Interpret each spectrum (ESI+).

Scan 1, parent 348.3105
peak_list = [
    (88.076, 74, "C4H10NO+"),
    (100.076, 18, "C5H10NO+"),
    (102.091, 18, "C5H12NO+"),
    (118.086, 394, "C5H12NO2+"),
    (144.102, 54, "C7H14NO2+"),
    (162.113, 152, "C7H16NO3+"),
    (271.169, 32),
    (285.185, 21),
    (295.168, 17),
    (295.225, 18),
    (313.179, 35),
    (330.302, 39),
    (331.190, 39),
    (348.311, 1000, "C19H42NO4+ precursor")
]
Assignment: C19H42NO4+; most likely C19H41NO4 as [M+H]+. No structure assigned. Eluted at 9.3 min.
Ranked candidates for C19H41NO4 [M+H]+: 1-[bis(2-hydroxyethyl)amino]-3-dodecoxypropan-2-ol, CCCCCCCCCCCCOCC(O)CN(CCO)CCO (47%); not listed (53%)

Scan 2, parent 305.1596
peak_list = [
    (111.008, 57, "C5H3O3+"),
    (129.018, 1000, "C5H5O4+"),
    (139.003, 268),
    (147.029, 66, "C5H7O5+"),
    (157.013, 455, "C6H5O5+"),
    (185.081, 288, "C9H13O4+")
]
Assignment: C14H25O7+; most likely C14H24O7 as [M+H]+. No structure assigned. Likely class: Carboxylic acids and derivatives. Eluted at 8.7 min.
Ranked candidates for C14H24O7 [M+H]+: CCCCOC(=O)CC(O)(CC(=O)OCC)C(=O)OCC (6%); 5-butoxy-3-butoxycarbonyl-3-hydroxy-5-oxopentanoic acid, CCCCOC(=O)CC(O)(CC(=O)O)C(=O)OCCCC (5%); 1,3-Dibutyl citrate, CCCCOC(=O)CC(O)(CC(=O)OCCCC)C(=O)O (5%); not listed (84%)

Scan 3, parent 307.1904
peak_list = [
    (81.070, 547, "C6H9+"),
    (95.086, 612, "C7H11+"),
    (107.086, 457, "C8H11+"),
    (109.101, 421, "C8H13+"),
    (119.085, 434, "C9H11+"),
    (121.101, 575, "C9H13+"),
    (145.101, 480, "C11H13+"),
    (173.096, 809, "C12H13O+"),
    (229.123, 420, "C15H17O2+ (loss of C3H10O2)"),
    (247.133, 479, "C15H19O3+ (loss of C3H8O)"),
    (271.169, 482, "C18H23O2+ (loss of 2 H2O)"),
    (289.180, 1000, "C18H25O3+ (loss of H2O)"),
    (289.226, 594),
    (307.190, 891, "C18H27O4+ precursor")
]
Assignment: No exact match. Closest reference: parthenolide, C=C1C(=O)OC2C1CCC(C)=CCCC1(C)OC21 ([M+H]+ 249.1485), shifted by +58.0419 (+C3H6O). Likely C18H26O4, observed as [M+H]+. The formula is firmer than the structure. Eluted at 9.1 min.

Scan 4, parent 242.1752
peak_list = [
    (86.097, 236, "C5H12N+"),
    (97.065, 1000, "C6H9O+"),
    (146.118, 47, "C7H16NO2+ (loss of C6H8O)"),
    (182.154, 976, "C11H20NO+ (loss of C2H4O2)"),
    (210.149, 81, "C12H20NO2+ (loss of CH4O)")
]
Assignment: C13H24NO3+; most likely C13H23NO3 as [M+H]+. No structure assigned. Likely class: Carboxylic acids and derivatives. Eluted at 9.0 min.
Ranked candidates for C13H23NO3 [M+H]+: CCCC=CC(=O)NC(C(=O)OC)C(C)CC (15%); not listed (85%)

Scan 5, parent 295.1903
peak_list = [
    (95.086, 227, "C7H11+"),
    (105.070, 299, "C8H9+"),
    (107.086, 713, "C8H11+"),
    (109.065, 344, "C7H9O+"),
    (121.101, 286, "C9H13+"),
    (131.086, 554, "C10H11+"),
    (137.060, 461, "C8H9O2+"),
    (149.023, 750),
    (149.096, 509, "C10H13O+"),
    (167.107, 224),
    (221.117, 667, "C13H17O3+ (loss of C4H10O)"),
    (239.128, 322),
    (277.180, 1000, "C17H25O3+ (loss of H2O)"),
    (295.190, 688, "C17H27O4+ precursor")
]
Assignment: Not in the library, but it fragments like 8-[3-oxo-2-[(E)-pent-2-enyl]cyclopenten-1-yl]octanoic acid (CCC=CCC1=C(CCCCCCCC(=O)O)CCC1=O) offset by +1.9793 = +O -CH2. Likely C17H26O4, observed as [M+H]+. The scaffold is a hypothesis. Eluted at 9.3 min.

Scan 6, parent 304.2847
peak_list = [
    (83.049, 64, "C5H7O+"),
    (87.044, 39, "C4H7O2+"),
    (93.070, 47, "C7H9+"),
    (97.065, 53, "C6H9O+"),
    (100.076, 56),
    (102.091, 37),
    (109.101, 176, "C8H13+"),
    (118.086, 231),
    (127.112, 423, "C8H15O+"),
    (149.060, 53),
    (181.086, 51),
    (241.107, 50),
    (256.264, 104, "C16H34NO+ (loss of CH4O2)"),
    (304.285, 1000, "C17H38NO3+ precursor")
]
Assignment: Ion formula C17H38NO3+; adduct and structure open. Eluted at 9.2 min.

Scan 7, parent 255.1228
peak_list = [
    (81.070, 57, "C6H9+"),
    (95.086, 58, "C7H11+"),
    (107.086, 672, "C8H11+"),
    (109.101, 97, "C8H13+"),
    (121.065, 62, "C8H9O+"),
    (121.101, 62, "C9H13+"),
    (135.080, 1000, "C9H11O+"),
    (163.075, 754, "C10H11O2+ (loss of C3H8O3)"),
    (167.107, 154, "C10H15O2+ (loss of C3H4O3)"),
    (177.091, 57, "C11H13O2+ (loss of C2H6O3)"),
    (195.102, 218, "C11H15O3+ (loss of C2H4O2)"),
    (195.138, 120),
    (223.133, 62),
    (237.186, 52)
]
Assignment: Ion formula C13H19O5+; adduct and structure open. Eluted at 8.8 min.

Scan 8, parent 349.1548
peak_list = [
    (81.070, 71, "C6H9+"),
    (95.086, 94, "C7H11+"),
    (103.054, 136, "C8H7+"),
    (107.086, 59, "C8H11+"),
    (109.101, 60, "C8H13+"),
    (113.096, 62, "C7H13O+"),
    (121.101, 70, "C9H13+"),
    (131.049, 1000, "C9H7O+"),
    (160.076, 75, "C10H10NO+"),
    (202.086, 247, "C12H12NO2+"),
    (219.114, 85),
    (278.220, 152),
    (296.230, 297),
    (331.191, 80)
]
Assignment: C21H21N2O3+; most likely C21H20N2O3 as [M+H]+. No structure assigned. Eluted at 9.2 min.
Ranked candidates for C21H20N2O3 [M+H]+: COC(=O)C(Cc1c[nH]c2ccccc12)NC(=O)C=Cc1ccccc1 (50%); not listed (50%)

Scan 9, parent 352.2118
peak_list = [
    (81.070, 191, "C6H9+"),
    (83.086, 401, "C6H11+"),
    (86.097, 1000),
    (95.085, 199, "C7H11+"),
    (119.086, 199, "C9H11+"),
    (121.101, 234, "C9H13+"),
    (147.117, 203, "C11H15+"),
    (165.091, 404, "C10H13O2+"),
    (165.128, 215, "C11H17O+"),
    (271.169, 228, "C18H23O2+ (loss of CH7NO3)"),
    (289.180, 345, "C18H25O3+ (loss of CH5NO2)"),
    (317.175, 538, "C19H25O4+ (loss of H2O + NH3)"),
    (335.185, 597, "C19H27O5+ (loss of NH3)"),
    (352.213, 706, "C19H30NO5+ precursor")
]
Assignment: Ion formula C19H30NO5+; adduct and structure open. Eluted at 8.8 min.

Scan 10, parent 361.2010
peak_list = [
    (99.044, 89, "C5H7O2+"),
    (119.086, 91, "C9H11+"),
    (127.039, 896, "C6H7O3+"),
    (129.018, 87, "C5H5O4+"),
    (133.101, 91, "C10H13+"),
    (135.081, 98, "C9H11O+"),
    (159.117, 133, "C12H15+"),
    (171.117, 101, "C13H15+"),
    (269.154, 174, "C18H21O2+ (loss of C3H8O3)"),
    (273.113, 96, "C16H17O4+ (loss of C5H12O)"),
    (325.180, 89, "C21H25O3+ (loss of 2 H2O)"),
    (329.175, 205, "C20H25O4+ (loss of CH4O)"),
    (343.191, 202, "C21H27O4+ (loss of H2O)"),
    (361.201, 1000, "C21H29O5+ precursor")
]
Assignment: Ion formula C21H29O5+; adduct and structure open. Eluted at 8.9 min.

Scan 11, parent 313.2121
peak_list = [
    (81.070, 40, "C6H9+"),
    (83.061, 354, "C4H7N2+"),
    (83.086, 142, "C6H11+"),
    (84.045, 70, "C4H6NO+"),
    (93.070, 66, "C7H9+"),
    (95.086, 40, "C7H11+"),
    (97.065, 52, "C6H9O+"),
    (107.086, 65, "C8H11+"),
    (135.117, 59, "C10H15+"),
    (143.082, 1000, "C6H11N2O2+"),
    (144.066, 477, "C6H10NO3+"),
    (153.127, 646, "C10H17O+"),
    (170.154, 333, "C10H20NO+"),
    (281.185, 38)
]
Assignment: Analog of FA 10:1 amide of glutamine; mass difference +14.0157, +CH2. Ion C16H29N2O4+, neutral C16H28N2O4. The scaffold is a hypothesis. Eluted at 8.7 min.

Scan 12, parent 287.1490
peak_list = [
    (93.070, 79, "C7H9+"),
    (95.086, 99, "C7H11+"),
    (107.086, 411, "C8H11+"),
    (109.101, 102, "C8H13+"),
    (133.101, 75, "C10H13+"),
    (135.080, 1000, "C9H11O+"),
    (157.101, 72, "C12H13+"),
    (163.075, 959),
    (195.102, 517, "C11H15O3+ (loss of C3H8O3)"),
    (227.128, 213, "C12H19O4+ (loss of C2H4O2)"),
    (227.144, 84),
    (241.159, 95),
    (255.122, 81, "C13H19O5+ (loss of CH4O)"),
    (269.154, 207)
]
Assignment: C14H23O6+; most likely C14H22O6 as [M+H]+. No structure assigned. Eluted at 9.0 min.

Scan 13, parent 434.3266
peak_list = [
    (93.070, 63, "C7H9+"),
    (95.086, 100, "C7H11+"),
    (99.044, 1000, "C5H7O2+"),
    (107.086, 68, "C8H11+"),
    (113.096, 57, "C7H13O+"),
    (121.101, 65, "C9H13+"),
    (169.086, 76, "C9H13O3+"),
    (322.238, 177, "C19H32NO3+"),
    (353.211, 57),
    (371.223, 55),
    (399.218, 90),
    (416.316, 168, "C26H42NO3+ (loss of H2O)"),
    (417.238, 57),
    (434.328, 827, "C26H44NO4+ precursor")
]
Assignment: Ion formula C26H44NO4+; adduct and structure open. Eluted at 9.0 min.

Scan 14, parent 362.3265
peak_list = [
    (75.044, 36, "C3H7O2+"),
    (85.101, 15),
    (88.076, 86, "C4H10NO+"),
    (102.091, 196, "C5H12NO+"),
    (114.091, 13),
    (120.102, 407, "C5H14NO2+"),
    (132.102, 48, "C6H14NO2+"),
    (318.300, 32, "C18H40NO3+ (loss of C2H4O)"),
    (362.326, 1000, "C20H44NO4+ precursor")
]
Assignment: Ion formula C20H44NO4+; adduct and structure open. Likely class: Organonitrogen compounds. Eluted at 9.2 min.

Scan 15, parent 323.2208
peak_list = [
    (81.070, 580, "C6H9+"),
    (93.070, 556, "C7H9+"),
    (95.086, 604, "C7H11+"),
    (105.070, 498, "C8H9+"),
    (107.086, 620, "C8H11+"),
    (119.086, 602, "C9H11+"),
    (121.101, 812, "C9H13+"),
    (133.101, 1000, "C10H13+"),
    (135.117, 510, "C10H15+"),
    (145.101, 591, "C11H13+"),
    (147.117, 651, "C11H15+"),
    (171.117, 483, "C13H15+"),
    (213.164, 573, "C16H21+"),
    (231.174, 684, "C16H23O+ (loss of C3H8O3)")
]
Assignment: Ion formula C19H31O4+; adduct and structure open. Eluted at 9.3 min.

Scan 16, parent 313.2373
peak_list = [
    (81.070, 433, "C6H9+"),
    (85.101, 536, "C6H13+"),
    (93.070, 376, "C7H9+"),
    (95.086, 675, "C7H11+"),
    (107.085, 270, "C8H11+"),
    (113.096, 541, "C7H13O+"),
    (121.101, 700, "C9H13+"),
    (139.112, 398, "C9H15O+"),
    (147.117, 316, "C11H15+"),
    (149.096, 210, "C10H13O+"),
    (165.127, 294, "C11H17O+"),
    (185.117, 206),
    (277.216, 851, "C18H29O2+ (loss of 2 H2O)"),
    (295.227, 1000, "C18H31O3+ (loss of H2O)")
]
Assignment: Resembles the [M+H-H2O]+ spectrum of FA 18:2;O3 (m/z 311.2217); the precursor differs by +H2. Ion formula C18H33O4+. The formula is firmer than the structure. Eluted at 9.2 min.

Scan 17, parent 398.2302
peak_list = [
    (81.070, 61, "C6H9+"),
    (95.086, 87, "C7H11+"),
    (107.086, 44, "C8H11+"),
    (109.101, 72, "C8H13+"),
    (143.086, 45, "C11H11+"),
    (155.010, 57, "C3H8O5P+"),
    (226.217, 78, "C14H28NO+"),
    (257.211, 1000, "C15H29O3+"),
    (317.175, 37),
    (335.185, 54),
    (345.169, 88),
    (363.180, 78),
    (363.219, 51),
    (370.202, 53)
]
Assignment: Lipid: LPE 12:0 (C17H36NO7P, [M+H]+). The spectrum gives chain length, not branching or attachment site. Eluted at 8.9 min.

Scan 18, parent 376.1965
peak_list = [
    (83.049, 1000, "C5H7O+"),
    (87.044, 196, "C4H7O2+"),
    (95.085, 115, "C7H11+"),
    (101.060, 150, "C5H9O2+"),
    (113.096, 120, "C7H13O+"),
    (155.070, 654, "C8H11O3+"),
    (169.086, 263, "C9H13O3+"),
    (185.118, 94, "C10H17O3+"),
    (259.118, 97, "C12H19O6+"),
    (277.217, 169),
    (295.227, 542),
    (313.181, 126),
    (341.175, 190),
    (359.181, 223)
]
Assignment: C17H30NO8+; most likely C17H26O8 as [M+NH4]+. No structure assigned. Likely class: Carboxylic acids and derivatives. Eluted at 9.2 min.

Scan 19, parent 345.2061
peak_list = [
    (105.070, 126, "C8H9+"),
    (107.086, 64, "C8H11+"),
    (119.086, 68, "C9H11+"),
    (121.101, 82, "C9H13+"),
    (133.065, 89, "C9H9O+"),
    (133.101, 74, "C10H13+"),
    (137.096, 100, "C9H13O+"),
    (161.096, 69, "C11H13O+"),
    (165.091, 1000, "C10H13O2+"),
    (309.185, 67, "C21H25O2+ (loss of 2 H2O)"),
    (313.180, 78, "C20H25O3+ (loss of CH4O)"),
    (327.159, 75),
    (327.196, 105, "C21H27O3+ (loss of H2O)"),
    (345.206, 988, "C21H29O4+ precursor")
]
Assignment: Ion formula C21H29O4+; adduct and structure open. Eluted at 9.0 min.

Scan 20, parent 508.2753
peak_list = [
    (83.049, 1000, "C5H7O+"),
    (87.044, 70, "C4H7O2+"),
    (101.060, 497, "C5H9O2+"),
    (169.086, 177, "C9H13O3+"),
    (183.102, 78, "C10H15O3+"),
    (187.097, 104, "C9H15O4+"),
    (287.149, 63, "C14H23O6+")
]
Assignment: C23H42NO11+; most likely C23H38O11 as [M+NH4]+. No structure assigned. Likely class: Carboxylic acids and derivatives. Eluted at 9.1 min.

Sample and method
Source given for the study: environmental samples
Instrument: Q Exactive
Study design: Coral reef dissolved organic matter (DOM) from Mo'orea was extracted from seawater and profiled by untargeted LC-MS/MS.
Method: Q Exactive LC-MS/MS, PPL extract
Setting: coral reef, Mo'orea
Material: seawater DOM (PPL extract)
Data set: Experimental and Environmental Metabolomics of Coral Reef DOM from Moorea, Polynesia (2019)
